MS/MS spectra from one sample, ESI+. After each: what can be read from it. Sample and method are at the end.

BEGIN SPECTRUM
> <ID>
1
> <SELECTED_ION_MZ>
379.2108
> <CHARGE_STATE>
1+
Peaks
- 91.054|9.5 [C7H7+]
- 93.070|8.6 [C7H9+]
- 97.065|13.0 [C6H9O+]
- 105.070|14.0 [C8H9+]
- 109.065|10.4 [C7H9O+]
- 121.065|67.0 [C8H9O+]
- 123.080|11.0 [C8H11O+]
- 131.086|9.8 [C10H11+]
- 143.085|12.7 [C11H11+]
- 145.101|14.1 [C11H13+]
- 147.117|11.2 [C11H15+]
- 155.085|8.3 [C12H11+]
- 157.101|11.2 [C12H13+]
- 279.173|9.8
- 307.169|9.7 [C21H23O2+ (H8O4 lost)]
- 325.179|14.5 [C21H25O3+ (3 H2O lost)]
- 343.189|21.7 [C21H27O4+ (2 H2O lost)]
- 379.211|100.0 [precursor]
END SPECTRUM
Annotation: Ion C21H31O6+, likely [M+H]+ of C21H30O6; structure open. (p = 0.97). Elutes at 274 s.
Candidates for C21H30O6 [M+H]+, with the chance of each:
- CC12CCC(=O)C=C1CCC1C2C(O)CC2(C)C1CCC2(O)C(=O)C(O)O 14%
- 18-hydroxycortisol, CC12CCC(=O)C=C1CCC1C2C(O)CC2(CO)C1CCC2(O)C(=O)CO 8%
- CC12CCC(=O)C=C1CC(O)C1C2C(O)CC2(C)C1CCC2(O)C(=O)CO 5%
- CC12CCC(=O)C=C1CCC1C2C(O)CC23COC(O)(CO)C2(O)CCC13 5%
- CC12CCC(=O)C=C1CCC1C2C(O)CC2(C)C(O)(C(=O)CO)CCC12O 4%
- other 64%

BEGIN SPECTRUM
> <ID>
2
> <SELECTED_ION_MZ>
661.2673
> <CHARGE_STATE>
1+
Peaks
- 69.070|6.3 [C5H9+]
- 70.065|16.4 [C4H8N+]
- 84.081|15.0 [C5H10N+]
- 86.096|100.0 [C5H12N+]
- 88.039|95.1 [C3H6NO2+]
- 110.071|6.7 [C5H8N3+]
- 129.103|10.5 [C6H13N2O+]
- 130.050|23.8 [C5H8NO3+]
- 150.019|5.8 [C7H4NO3+]
- 158.044|30.6 [C6H8NO4+]
- 185.056|6.9
- 201.124|6.7 [C9H17N2O3+]
- 203.067|9.9
- 231.061|18.7 [C8H11N2O6+]
- 273.072|7.3
- 388.097|23.2
- 473.187|10.5
- 501.184|12.9
END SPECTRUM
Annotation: Ion C26H41N6O14+, likely [M+H]+ of C26H40N6O14; structure open. (p = 0.92). Elutes at 224 s.
Candidates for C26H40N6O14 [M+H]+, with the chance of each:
- CCC(C)C(NC(=O)C(CC(=O)O)NC(=O)C(CC(=O)O)NC(=O)C(CC(=O)O)NC(C)=O)C(=O)NC(C)C(=O)NC(C)C(=O)O (in silico) 20%
- other 80%

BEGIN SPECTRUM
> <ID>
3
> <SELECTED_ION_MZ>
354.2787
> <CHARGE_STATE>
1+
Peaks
- 81.070|14.7 [C6H9+]
- 95.085|14.9 [C7H11+]
- 100.076|26.3 [C5H10NO+]
- 105.070|17.7 [C8H9+]
- 107.085|15.5 [C8H11+]
- 119.085|19.7 [C9H11+]
- 133.101|13.9 [C10H13+]
- 145.101|15.3 [C11H13+]
- 159.117|16.9 [C12H15+ (C12H21NO lost)]
- 185.132|13.3 [C14H17+ (C10H19NO lost)]
- 199.148|14.8 [C15H19+ (C9H17NO lost)]
- 209.132|18.4 [C16H17+ (C8H19NO lost)]
- 211.148|15.6 [C16H19+ (C8H17NO lost)]
- 213.164|14.2 [C16H21+ (C8H15NO lost)]
- 227.143|18.5 [C16H19O+ (C8H17N lost)]
- 319.242|26.4 [C24H31+ (H2O + NH3 lost)]
- 337.252|66.3 [C24H33O+ (NH3 lost)]
- 354.278|100.0 [precursor]
END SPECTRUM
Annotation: Composition C24H36NO+; not identified further. Likely class: Steroids and steroid derivatives. (p = 0.92). Elutes at 343 s.

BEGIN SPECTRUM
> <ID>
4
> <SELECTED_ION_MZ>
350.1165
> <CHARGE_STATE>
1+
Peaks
- 61.011|4.2 [C2H5S+]
- 91.063|4.9
- 114.037|51.6 [C5H8NS+]
- 132.081|4.8 [C9H10N+]
- 159.092|13.8 [C10H11N2+ (C6H9NO4S lost)]
- 160.043|100.0 [C6H10NO2S+ (C10H10N2O2 lost)]
- 170.060|6.0
- 191.082|6.2 [C10H11N2O2+ (C6H9NO2S lost)]
- 222.136|4.5
END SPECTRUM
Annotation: Ion C16H20N3O4S+, likely [M+H]+ of C16H19N3O4S; structure open. (p = 0.97). Elutes at 264 s.
Candidates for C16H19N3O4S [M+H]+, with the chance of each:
- Ampicillin, CC1(C)SC2C(NC(=O)C(N)c3ccccc3)C(=O)N2C1C(=O)O 30%
- CC1(C)SC(C2NC(=O)C(c3ccccc3)NC2=O)NC1C(=O)O 13%
- other 57%

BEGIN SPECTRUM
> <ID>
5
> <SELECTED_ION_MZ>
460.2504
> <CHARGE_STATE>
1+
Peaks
- 55.054|10.4 [C4H7+]
- 95.085|10.0 [C7H11+]
- 105.070|12.1 [C8H9+]
- 126.022|79.6 [C2H8NO3S+]
- 143.085|12.6 [C11H11+]
- 145.101|9.7 [C11H13+]
- 157.101|22.0 [C12H13+]
- 159.117|13.6 [C12H15+]
- 169.101|12.4 [C13H13+]
- 183.117|12.2 [C14H15+]
- 197.132|13.8 [C15H17+]
- 208.064|16.7 [C7H14NO4S+]
- 209.133|10.7 [C16H17+]
- 211.148|11.9 [C16H19+]
- 235.148|11.8
- 317.226|17.4 [C24H29+ (C2H9NO4S lost)]
- 335.236|65.5 [C24H31O+ (C2H7NO3S lost)]
- 460.251|100.0 [precursor]
END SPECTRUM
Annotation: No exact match. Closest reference: (((7a,12b)-7,12-dihydroxy-24-oxocholan-24-yl)amino)ethanesulfonic acid, CC(CCC(=O)NCCS(=O)(=O)O)C1CCC2C3C(O)CC4CCCCC4(C)C3CC(O)C12C ([M+H-2H2O]+ 464.2829), shifted by -4.0313 (-H4). Ion formula C26H38NO4S+. The link is tentative. Elutes at 314 s.

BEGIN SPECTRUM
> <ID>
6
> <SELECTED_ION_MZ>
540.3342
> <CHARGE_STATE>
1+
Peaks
- 55.055|14.8 [C4H7+]
- 81.070|33.3 [C6H9+]
- 93.070|20.8 [C7H9+]
- 95.085|35.1 [C7H11+]
- 105.070|24.9 [C8H9+]
- 107.085|19.5 [C8H11+]
- 109.101|20.7 [C8H13+]
- 126.022|100.0 [C2H8NO3S+]
- 131.085|17.6 [C10H11+]
- 145.101|17.6 [C11H13+]
- 147.117|17.9 [C11H15+]
- 157.101|14.6 [C12H13+]
- 159.117|37.3 [C12H15+]
- 161.133|15.1 [C12H17+]
- 379.298|20.8
- 397.309|22.0
- 504.313|69.0 [C29H46NO4S+ (2 H2O lost)]
- 522.323|67.9 [C29H48NO5S+ (H2O lost)]
END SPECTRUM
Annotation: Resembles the [M+H]+ spectrum of Tauro-Obeticholic acid (CCC1C(O)C2C3CCC(C(C)CCC(=O)NCCS(=O)(=O)O)C3(C)CCC2C2(C)CCC(O)CC12, m/z 528.3353); the precursor differs by +C. Likely C29H49NO6S, observed as [M+H]+. The formula is firmer than the structure. Elutes at 354 s.

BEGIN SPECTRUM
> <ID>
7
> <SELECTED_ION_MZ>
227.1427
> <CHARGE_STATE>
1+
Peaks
- 119.085|6.4 [C9H11+ (C7H8O lost)]
- 142.078|5.7 [C11H10+•]
- 143.085|11.8 [C11H11+ (C5H8O lost)]
- 145.101|4.2 [C11H13+ (C5H6O lost)]
- 155.085|10.0 [C12H11+ (C4H8O lost)]
- 157.101|19.8 [C12H13+ (C4H6O lost)]
- 168.093|4.4 [C13H12+•]
- 169.101|5.5 [C13H13+ (C3H6O lost)]
- 171.117|10.7 [C13H15+ (C3H4O lost)]
- 179.085|7.7 [C14H11+ (C2H8O lost)]
- 181.101|4.9 [C14H13+ (C2H6O lost)]
- 183.117|25.6 [C14H15+ (C2H4O lost)]
- 185.096|10.1 [C13H13O+ (C3H6 lost)]
- 185.132|10.8 [C14H17+ (C2H2O lost)]
- 194.109|8.4 [C15H14+•]
- 199.148|9.0 [C15H19+ (CO lost)]
- 209.132|23.9 [C16H17+ (H2O lost)]
- 227.143|100.0 [precursor]
END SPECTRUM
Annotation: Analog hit: Dehydrocostus lactone | C=C1C(=O)OC2C1CCC(=C)C1CCC(=C)C12 | [M+H-H2O]+ | delta +14.0157 | +CH2. That gives C16H19O+. Likely change: one more CH2 (methylated form or homolog). Treat the relationship as a lead only. Elutes at 337 s.

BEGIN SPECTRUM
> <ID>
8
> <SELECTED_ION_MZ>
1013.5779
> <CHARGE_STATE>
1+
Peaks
- 95.085|11.3 [C7H11+]
- 105.070|12.3 [C8H9+]
- 107.085|11.9 [C8H11+]
- 119.085|8.7 [C9H11+]
- 126.022|62.2 [C2H8NO3S+]
- 133.101|9.6 [C10H13+]
- 145.101|11.2 [C11H13+]
- 159.117|12.2 [C12H15+]
- 199.148|10.9 [C15H19+]
- 208.063|12.7 [C7H14NO4S+]
- 209.133|22.1 [C16H17+]
- 213.163|15.2 [C16H21+]
- 227.143|16.3 [C16H19O+]
- 319.241|16.0
- 337.252|26.8
- 462.267|100.0 [C26H40NO4S+]
- 480.278|43.2 [C26H42NO5S+]
- 498.288|15.7 [C26H44NO6S+]
END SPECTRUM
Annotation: Composition C52H89N2O13S2+; not identified further. Another ion of the same compound would help confirm this. (p = 0.96). Elutes at 350 s.

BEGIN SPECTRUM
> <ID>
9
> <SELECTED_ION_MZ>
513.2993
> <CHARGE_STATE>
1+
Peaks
- 81.070|10.5 [C6H9+]
- 95.085|11.7 [C7H11+]
- 105.070|10.0 [C8H9+]
- 107.085|8.4 [C8H11+]
- 119.086|7.8 [C9H11+]
- 126.022|100.0 [C2H8NO3S+]
- 131.085|7.8 [C10H11+]
- 133.101|9.2 [C10H13+]
- 145.101|11.4 [C11H13+]
- 147.117|8.9 [C11H15+]
- 157.101|9.8 [C12H13+]
- 159.117|10.3 [C12H15+]
- 335.237|19.6
- 353.247|8.5
- 460.250|20.8 [C26H38NO4S+ (2 H2O + NH3 lost)]
- 478.262|41.3 [C26H40NO5S+ (H2O + NH3 lost)]
- 496.272|47.2 [C26H42NO6S+ (NH3 lost)]
- 513.303|8.3 [precursor]
END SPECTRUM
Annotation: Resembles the [M+NH4]+ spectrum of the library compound (CC(CCC(=O)O)C1CCC2C3C(O)CC4CC(NCCS(=O)(=O)O)CCC4(C)C3CCC12C, m/z 517.3306); the precursor differs by -H4. Likely C26H41NO6S, observed as [M+NH4]+. The link is tentative. Elutes at 316 s.

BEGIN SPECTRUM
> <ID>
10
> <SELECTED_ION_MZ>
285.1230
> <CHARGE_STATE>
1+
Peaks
- 55.018|8.2 [C3H3O+]
- 69.033|3.9
- 70.065|100.0 [C4H8N+]
- 72.081|7.6 [C4H10N+]
- 86.096|16.3
- 114.055|75.3 [C5H8NO2+ (C11H9NO lost)]
- 115.054|5.8 [C9H7+ (C7H10N2O3 lost)]
- 130.065|37.1 [C9H8N+ (C7H9NO3 lost)]
- 142.065|7.6 [C10H8N+ (C6H9NO3 lost)]
- 144.081|42.3 [C10H10N+ (C6H7NO3 lost)]
- 160.075|4.8 [C10H10NO+ (C6H7NO2 lost)]
- 170.060|65.5 [C11H8NO+ (C5H9NO2 lost)]
- 172.076|8.4 [C11H10NO+ (C5H7NO2 lost)]
- 214.132|4.0
- 226.898|4.0
- 239.119|5.6 [C15H15N2O+ (CH2O2 lost)]
- 263.904|4.0
- 285.123|44.2 [precursor]
END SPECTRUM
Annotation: Composition C16H17N2O3+; not identified further. (p = 0.99). Elutes at 229 s.

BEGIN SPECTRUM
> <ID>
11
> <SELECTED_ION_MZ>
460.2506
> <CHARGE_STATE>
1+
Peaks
- 81.070|15.0 [C6H9+]
- 95.085|13.1 [C7H11+]
- 119.085|12.6 [C9H11+]
- 126.022|80.3 [C2H8NO3S+]
- 157.101|27.2 [C12H13+]
- 169.101|13.8 [C13H13+]
- 183.117|15.2 [C14H15+]
- 208.064|15.4 [C7H14NO4S+]
- 209.132|26.6 [C16H17+]
- 211.148|13.8 [C16H19+]
- 223.148|12.5 [C17H19+]
- 225.164|12.2 [C17H21+]
- 227.143|19.8 [C16H19O+]
- 235.148|15.2 [C18H19+]
- 253.158|13.5 [C18H21O+]
- 317.225|29.3 [C24H29+ (C2H9NO4S lost)]
- 335.236|100.0 [C24H31O+ (C2H7NO3S lost)]
- 460.250|76.2 [precursor]
END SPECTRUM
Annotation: Ion formula probably C26H38NO4S+. (p = 0.53). Elutes at 271 s.

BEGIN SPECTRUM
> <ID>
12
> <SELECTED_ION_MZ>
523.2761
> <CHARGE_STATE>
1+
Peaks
- 55.054|4.1 [C4H7+]
- 70.065|13.0 [C4H8N+]
- 72.081|25.6 [C4H10N+]
- 84.044|17.6 [C4H6NO+]
- 84.081|7.1 [C5H10N+]
- 86.096|63.9 [C5H12N+]
- 91.054|10.9 [C7H7+]
- 102.055|7.1 [C4H8NO2+]
- 118.086|9.6 [C5H12NO2+]
- 119.050|4.8 [C8H7O+]
- 136.076|100.0 [C8H10NO+]
- 183.113|16.1 [C9H15N2O2+]
- 229.118|31.2 [C10H17N2O4+]
- 247.129|11.1 [C10H19N2O5+]
- 249.159|28.0 [C14H21N2O2+]
- 265.116|5.4
- 277.152|19.8
- 406.198|7.9 [C20H28N3O6+ (C5H11NO2 lost)]
END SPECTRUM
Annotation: Ion C25H39N4O8+, likely [M+H]+ of C25H38N4O8; structure open. Likely class: Polypeptides. (p = 0.96). Elutes at 234 s.
Candidates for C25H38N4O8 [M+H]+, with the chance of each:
- CC(C)CC(NC(=O)C(N)Cc1ccc(O)cc1)C(=O)NC(CCC(=O)O)C(=O)NC(C(=O)O)C(C)C (in silico) 8%
- CCC(C)C(NC(=O)C(N)Cc1ccc(O)cc1)C(=O)NC(CCC(=O)O)C(=O)NC(C(=O)O)C(C)C (in silico) 5%
- other 87%

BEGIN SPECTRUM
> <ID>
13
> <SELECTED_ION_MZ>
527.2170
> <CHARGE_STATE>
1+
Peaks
- 56.050|37.5 [C3H6N+]
- 61.011|31.6 [C2H5S+]
- 70.065|14.9 [C4H8N+]
- 84.044|27.2 [C4H6NO+]
- 102.055|21.9 [C4H8NO2+]
- 104.053|50.9 [C4H10NS+]
- 105.070|17.2 [C8H9+]
- 120.066|26.1 [C4H10NO3+]
- 120.081|100.0 [C8H10N+]
- 130.065|19.6 [C9H8N+]
- 206.100|33.6 [C12H16NS+]
- 213.086|14.1 [C9H13N2O4+]
- 231.097|54.8 [C9H15N2O5+]
- 249.105|19.7 [C13H17N2OS+]
- 251.121|76.1 [C13H19N2OS+]
- 277.117|14.7 [C14H17N2O4+]
- 279.116|43.2
- 408.157|23.5 [C19H26N3O5S+ (C4H9NO3 lost)]
END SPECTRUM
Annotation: Ion C23H35N4O8S+, likely [M+H]+ of C23H34N4O8S; structure open. Likely class: Polypeptides. (p = 0.99). Elutes at 224 s.
Candidates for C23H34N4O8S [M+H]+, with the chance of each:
- CSCCC(N)C(=O)NC(Cc1ccccc1)C(=O)NC(CCC(=O)O)C(=O)NC(C(=O)O)C(C)O (in silico) 20%
- other 80%

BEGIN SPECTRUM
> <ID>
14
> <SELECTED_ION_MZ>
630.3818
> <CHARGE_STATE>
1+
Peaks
- 69.070|4.9 [C5H9+]
- 70.065|7.8 [C4H8N+]
- 86.096|100.0 [C5H12N+]
- 154.159|4.2 [C10H20N+]
- 171.112|12.9 [C8H15N2O2+]
- 173.128|4.1 [C8H17N2O2+]
- 199.181|4.7 [C11H23N2O+]
- 252.136|4.0
- 269.160|4.3 [C12H21N4O3+]
- 297.156|10.4 [C13H21N4O4+]
- 315.166|10.0
- 400.254|8.6
- 410.239|10.3
- 428.251|16.7
- 513.343|4.5
- 523.323|4.5 [C25H43N6O6+ (C3H9NO3 lost)]
- 541.337|10.0
- 630.381|22.6 [precursor]
END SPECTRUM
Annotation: Ion C28H52N7O9+, likely [M+H]+ of C28H51N7O9; structure open. (p = 0.98). Elutes at 253 s.

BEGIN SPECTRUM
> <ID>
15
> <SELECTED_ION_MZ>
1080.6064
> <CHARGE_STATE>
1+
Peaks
- 81.070|13.4 [C6H9+]
- 95.085|13.6 [C7H11+]
- 126.022|92.9 [C2H8NO3S+]
- 145.101|13.2 [C11H13+]
- 157.101|16.3 [C12H13+]
- 183.116|16.5 [C14H15+]
- 209.132|22.7
- 225.163|18.1 [C17H21+]
- 227.143|14.0 [C16H19O+]
- 235.148|13.3
- 317.226|36.5
- 335.236|76.0
- 353.248|13.3 [C24H33O2+]
- 460.252|54.0
- 478.262|80.7
- 496.272|100.0 [C26H42NO6S+]
- 514.282|28.8
- 532.292|26.8
END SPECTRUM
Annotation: Ion C52H94N3O16S2+, likely [2M+NH4]+ of C26H45NO8S; structure open. Another ion of the same compound would help confirm this. (p = 0.91). Elutes at 273 s.

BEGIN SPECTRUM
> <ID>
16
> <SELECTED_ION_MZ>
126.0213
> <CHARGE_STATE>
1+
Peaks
- 80.050|3.1
- 83.049|3.6
- 84.044|13.7
- 97.032|2.7
- 98.060|3.0
- 108.011|42.0 [C2H6NO2S+ (H2O lost)]
- 108.044|20.6
- 126.022|100.0 [precursor]
END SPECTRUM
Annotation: Composition C2H8NO3S+; not identified further. Possibly formed in the source. (p = 0.92). Elutes at 336 s.

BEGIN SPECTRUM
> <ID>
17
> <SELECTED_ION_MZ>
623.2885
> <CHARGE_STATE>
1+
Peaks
- 56.050|38.6 [C3H6N+]
- 61.011|22.8 [C2H5S+]
- 74.060|18.8 [C3H8NO+]
- 84.044|78.2 [C4H6NO+]
- 86.096|24.8 [C5H12N+]
- 101.071|100.0 [C4H9N2O+]
- 104.053|60.4 [C4H10NS+]
- 112.076|18.7 [C6H10NO+]
- 129.066|16.7 [C5H9N2O2+]
- 150.058|14.4 [C5H12NO2S+]
- 160.079|18.3 [C7H14NOS+]
- 196.144|10.7 [C10H18N3O+]
- 197.128|10.0 [C10H17N2O2+]
- 215.085|16.0
- 343.143|27.5 [C14H23N4O4S+]
- 361.153|43.5 [C14H25N4O5S+]
- 446.242|10.9
- 474.237|14.7
END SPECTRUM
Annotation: Ion C25H47N6O8S2+, likely [M+H]+ of C25H46N6O8S2; structure open. (p = 0.97). Elutes at 238 s.
Candidates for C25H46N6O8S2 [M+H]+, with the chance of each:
- CSCCC(N)C(=O)NC(C(=O)NC(CCC(N)=O)C(=O)NC(CC(C)C)C(=O)NC(CCSC)C(=O)O)C(C)O (in silico) 7%
- CCC(C)C(NC(=O)C(CCC(N)=O)NC(=O)C(NC(=O)C(N)CCSC)C(C)O)C(=O)NC(CCSC)C(=O)O (in silico) 5%
- other 88%

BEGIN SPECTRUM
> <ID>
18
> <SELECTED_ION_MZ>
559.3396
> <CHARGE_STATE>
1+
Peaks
- 81.070|7.4 [C6H9+]
- 93.070|6.3 [C7H9+]
- 95.086|6.3 [C7H11+]
- 105.070|11.6 [C8H9+]
- 107.086|6.4 [C8H11+]
- 119.086|8.9 [C9H11+]
- 126.022|47.0 [C2H8NO3S+]
- 145.101|6.5 [C11H13+]
- 159.117|11.3 [C12H15+]
- 185.132|8.1 [C14H17+]
- 208.064|6.3 [C7H14NO4S+]
- 209.133|15.4 [C16H17+]
- 227.143|7.2 [C16H19O+]
- 319.242|12.2 [C16H35N2O2S+]
- 337.251|28.2 [C16H37N2O3S+]
- 462.267|100.0 [C26H40NO4S+ (C2H11NO3 lost)]
- 480.277|27.3 [C26H42NO5S+ (C2H9NO2 lost)]
- 498.288|8.0 [C26H44NO6S+ (C2H7NO lost)]
END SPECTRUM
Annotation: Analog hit: Taurocholic acid | CC(CCC(=O)NCCS(=O)(=O)O)C1CCC2C3C(O)CC4CC(O)CCC4(C)C3CC(O)C12C | [M+NH4]+ | delta +26.0157 | +C2H2. Formula C28H47NO7S, [M+NH4]+. Probably C2H2 more (two carbons and a double bond); the site is not known. The scaffold is a hypothesis. Elutes at 336 s.

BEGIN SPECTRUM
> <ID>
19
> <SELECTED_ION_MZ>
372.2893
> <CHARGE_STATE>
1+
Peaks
- 93.070|10.1 [C7H9+]
- 95.085|13.5 [C7H11+]
- 100.076|24.2 [C5H10NO+]
- 105.070|13.0 [C8H9+]
- 107.085|12.2 [C8H11+]
- 119.085|12.3 [C9H11+]
- 133.101|11.4 [C10H13+]
- 145.101|11.5 [C11H13+]
- 157.101|10.7 [C12H13+]
- 159.117|11.7 [C12H15+]
- 199.148|13.4 [C15H19+ (C9H19NO2 lost)]
- 209.132|22.6
- 213.163|11.9 [C16H21+ (C8H17NO2 lost)]
- 227.143|15.3 [C16H19O+ (C8H19NO lost)]
- 319.242|25.4 [C24H31+ (2 H2O + NH3 lost)]
- 337.252|56.1 [C24H33O+ (H2O + NH3 lost)]
- 354.278|100.0 [C24H36NO+ (H2O lost)]
- 372.289|23.5 [precursor]
END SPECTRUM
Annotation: Composition C24H38NO2+; not identified further. Likely class: Steroids and steroid derivatives. (p = 1.00). Elutes at 344 s.

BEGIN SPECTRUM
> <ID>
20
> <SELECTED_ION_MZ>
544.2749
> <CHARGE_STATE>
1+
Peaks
- 70.065|11.1
- 81.070|4.4 [C6H9+]
- 86.096|7.2
- 95.086|4.2 [C7H11+]
- 105.070|4.5 [C8H9+]
- 107.085|4.2 [C8H11+]
- 137.060|94.8 [C8H9O2+]
- 141.018|7.2 [C6H5O4+]
- 163.075|52.7 [C10H11O2+]
- 177.091|29.1 [C11H13O2+]
- 189.093|3.7
- 261.183|6.4
- 289.179|47.6 [C18H25O3+]
- 289.842|3.6
- 297.222|7.1 [C21H29O+]
- 307.190|100.0 [C18H27O4+]
- 315.232|7.4 [C21H31O2+]
- 430.402|3.9
END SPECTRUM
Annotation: Ion formula probably C26H42NO11+. (p = 0.89). Elutes at 268 s.

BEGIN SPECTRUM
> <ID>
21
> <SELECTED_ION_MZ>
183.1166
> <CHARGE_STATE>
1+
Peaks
- 72.937|1.0
- 91.070|2.0
- 113.964|3.3
- 118.967|3.2
- 131.974|3.9
- 141.070|2.7 [C11H9+ (C3H6 lost)]
- 142.078|2.1
- 143.086|2.6 [C11H11+ (C3H4 lost)]
- 153.070|10.7 [C12H9+ (C2H6 lost)]
- 154.077|1.8
- 155.086|9.7 [C12H11+ (C2H4 lost)]
- 159.969|1.2
- 165.070|1.1
- 166.078|3.1
- 167.085|4.5 [C13H11+ (CH4 lost)]
- 168.093|25.2 [C13H12+•]
- 181.101|9.1
- 183.117|100.0 [precursor]
END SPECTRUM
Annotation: Composition C14H15+; not identified further. (p = 1.00). Elutes at 339 s.

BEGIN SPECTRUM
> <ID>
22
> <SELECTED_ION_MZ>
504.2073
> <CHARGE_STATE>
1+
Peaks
- 70.065|10.8
- 86.096|11.3
- 91.063|5.7
- 110.071|4.9
- 132.102|4.2
- 151.075|7.6 [C9H11O2+]
- 153.055|6.7 [C8H9O3+]
- 154.062|6.8
- 169.086|6.4 [C9H13O3+]
- 182.058|4.3
- 185.081|3.2
- 197.081|100.0 [C10H13O4+]
- 293.138|38.1 [C16H21O5+]
END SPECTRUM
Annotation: Ion C22H34NO12+, likely [M+NH4]+ of C22H30O12; structure open. (p = 0.92). Elutes at 270 s.

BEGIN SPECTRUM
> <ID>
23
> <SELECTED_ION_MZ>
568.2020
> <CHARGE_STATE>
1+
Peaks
- 70.065|12.5
- 86.096|6.7
- 137.059|33.7 [C8H9O2+]
- 153.054|7.8 [C8H9O3+]
- 161.060|16.0 [C10H9O2+]
- 175.076|11.6 [C11H11O2+]
- 203.070|14.0 [C12H11O3+]
- 221.060|12.2 [C15H9O2+]
- 225.091|12.1 [C15H13O2+]
- 253.085|32.0
- 270.088|9.6
- 285.112|90.6 [C17H17O4+]
- 295.095|7.0 [C18H15O4+]
- 297.112|5.9 [C18H17O4+]
- 309.111|10.3 [C19H17O4+]
- 327.122|86.8 [C19H19O5+]
- 345.133|100.0 [C19H21O6+]
- 357.131|5.9
END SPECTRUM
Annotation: Ion C26H34NO13+, likely [M+NH4]+ of C26H30O13; structure open. (p = 0.97). Elutes at 251 s.

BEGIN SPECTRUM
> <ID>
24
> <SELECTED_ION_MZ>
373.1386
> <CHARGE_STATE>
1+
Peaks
- 82.065|10.8 [C5H8N+]
- 84.081|70.1 [C5H10N+]
- 86.096|8.0 [C5H12N+]
- 128.071|6.4 [C6H10NO2+]
- 130.086|5.2 [C6H12NO2+]
- 159.044|6.7 [C10H7O2+]
- 174.055|11.1 [C10H8NO2+ (C9H13NO4 lost)]
- 187.039|14.2 [C11H7O3+ (C8H14N2O3 lost)]
- 202.050|12.4 [C11H8NO3+ (C8H13NO3 lost)]
- 204.065|8.3 [C11H10NO3+ (C8H11NO3 lost)]
- 212.071|5.4 [C13H10NO2+ (C6H11NO4 lost)]
- 216.066|5.7 [C12H10NO3+ (C7H11NO3 lost)]
- 240.102|29.5 [C15H14NO2+ (C4H7NO4 lost)]
- 268.096|100.0 [C16H14NO3+ (C3H7NO3 lost)]
- 270.111|6.7 [C16H16NO3+ (C3H5NO3 lost)]
- 331.128|53.3 [C17H19N2O5+ (C2H2O lost)]
- 355.129|11.0 [C19H19N2O5+ (H2O lost)]
- 373.139|58.7 [precursor]
END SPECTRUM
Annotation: Ion formula probably C19H21N2O6+. (p = 0.69). Elutes at 273 s.

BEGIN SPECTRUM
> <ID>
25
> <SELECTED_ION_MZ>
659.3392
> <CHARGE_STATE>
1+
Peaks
- 70.065|100.0 [C4H8N+]
- 72.081|15.1 [C4H10N+]
- 86.096|6.3 [C5H12N+]
- 102.055|6.2 [C4H8NO2+]
- 116.071|8.9 [C5H10NO2+]
- 120.081|28.1 [C8H10N+]
- 141.102|30.6 [C7H13N2O+]
- 169.097|51.6 [C8H13N2O2+]
- 186.091|8.9 [C12H12NO+]
- 240.170|7.2 [C12H22N3O2+]
- 249.123|13.9 [C13H17N2O3+]
- 268.165|16.6 [C13H22N3O3+]
- 356.159|7.1 [C19H22N3O4+]
- 383.226|10.0
- 427.195|7.4 [C21H31O9+]
- 445.207|8.0 [C22H29N4O6+]
- 516.284|6.5
- 544.275|20.3 [C27H38N5O7+ (C5H9NO2 lost)]
END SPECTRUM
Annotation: Ion C32H47N6O9+, likely [M+H]+ of C32H46N6O9; structure open. (p = 0.91). Elutes at 258 s.

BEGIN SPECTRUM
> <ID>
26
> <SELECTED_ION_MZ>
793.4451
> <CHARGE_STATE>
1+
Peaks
- 70.065|17.7 [C4H8N+]
- 72.081|8.5 [C4H10N+]
- 84.081|100.0 [C5H10N+]
- 86.096|45.6 [C5H12N+]
- 120.081|19.8 [C8H10N+]
- 129.102|91.8 [C6H13N2O+]
- 173.128|38.4 [C8H17N2O2+]
- 201.123|8.5 [C9H17N2O3+]
- 209.092|9.9 [C10H13N2O3+]
- 226.119|19.5 [C10H16N3O3+]
- 244.129|19.0 [C10H18N3O4+]
- 444.244|9.9
- 573.294|8.0
- 591.315|11.0
- 695.101|8.1
- 704.397|11.1 [C34H54N7O9+ (C3H7NO2 lost)]
- 772.101|7.5
- 793.448|38.3 [precursor]
END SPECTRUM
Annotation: Ion C37H61N8O11+, likely [M+H]+ of C37H60N8O11; structure open. (p = 0.95). Elutes at 248 s.

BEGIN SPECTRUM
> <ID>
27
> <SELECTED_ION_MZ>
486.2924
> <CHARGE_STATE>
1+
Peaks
- 60.045|3.7
- 70.065|100.0 [C4H8N+]
- 72.081|5.7 [C4H10N+]
- 84.081|4.7 [C5H10N+]
- 86.096|31.5 [C5H12N+]
- 110.071|9.0 [C5H8N3+]
- 120.081|4.0
- 129.102|3.5
- 157.097|10.2 [C7H13N2O2+]
- 157.134|5.8 [C8H17N2O+]
- 167.082|3.4
- 185.092|8.0 [C8H13N2O3+]
- 185.128|8.0 [C9H17N2O2+]
- 215.139|65.5 [C10H19N2O3+]
- 284.160|5.5 [C13H22N3O4+]
- 302.170|19.3 [C13H24N3O5+ (C9H16N2O2 lost)]
- 468.281|4.7 [C22H38N5O6+ (H2O lost)]
- 486.288|5.2 [precursor]
END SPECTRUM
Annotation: Ion C22H40N5O7+, likely [M+H]+ of C22H39N5O7; structure open. (p = 0.98). Elutes at 225 s.
Candidates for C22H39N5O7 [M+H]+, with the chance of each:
- CC(C)CC(NC(=O)C(C)N)C(=O)NC(CO)C(=O)N1CCCC1C(=O)NC(C(=O)O)C(C)C (in silico) 6%
- CC(C)CC(N)C(=O)NC(C)C(=O)NC(CO)C(=O)N1CCCC1C(=O)NC(C(=O)O)C(C)C (in silico) 6%
- other 88%

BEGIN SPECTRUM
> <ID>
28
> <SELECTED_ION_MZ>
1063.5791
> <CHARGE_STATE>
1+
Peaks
- 93.070|17.5 [C7H9+]
- 95.085|19.1 [C7H11+]
- 126.022|98.0 [C2H8NO3S+]
- 143.085|14.1 [C11H11+]
- 157.101|24.5 [C12H13+]
- 159.117|14.9 [C12H15+]
- 183.116|14.7 [C14H15+]
- 197.132|18.4 [C15H17+]
- 199.148|14.7 [C15H19+]
- 209.132|27.5
- 225.163|15.8 [C17H21+]
- 227.142|17.0 [C16H19O+]
- 317.226|36.2
- 335.236|68.9
- 460.251|77.8 [C26H38NO4S+]
- 478.261|100.0 [C26H40NO5S+]
- 496.273|92.8 [C26H42NO6S+]
- 514.281|25.0
END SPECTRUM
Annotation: Composition C52H91N2O16S2+; not identified further. (p = 0.93). Elutes at 273 s.

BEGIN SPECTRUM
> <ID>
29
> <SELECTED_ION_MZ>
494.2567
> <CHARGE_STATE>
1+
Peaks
- 81.070|16.0 [C6H9+]
- 93.070|17.2 [C7H9+]
- 95.085|17.9 [C7H11+]
- 105.070|20.8 [C8H9+]
- 119.085|15.6 [C9H11+]
- 126.022|100.0 [C2H8NO3S+]
- 131.085|20.8 [C10H11+]
- 143.085|16.9 [C11H11+]
- 145.101|21.3 [C11H13+]
- 147.117|16.7 [C11H15+]
- 157.101|19.5 [C12H13+]
- 159.117|24.4 [C12H15+]
- 253.195|80.3 [C19H25+]
- 271.205|23.9 [C19H27O+]
- 351.231|32.8 [C24H31O2+ (C2H9NO4S lost)]
- 369.242|86.1 [C24H33O3+ (C2H7NO3S lost)]
- 476.246|22.5 [C26H38NO5S+ (H2O lost)]
- 494.257|55.2 [precursor]
END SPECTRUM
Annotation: Composition C26H40NO6S+; not identified further. (p = 0.97). Elutes at 280 s.

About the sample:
Organism: Mus musculus
MS platform: Q Exactive
Material: gallbladder
Extract: 70% methanol
Study: BAAT knockout mouse metabolome
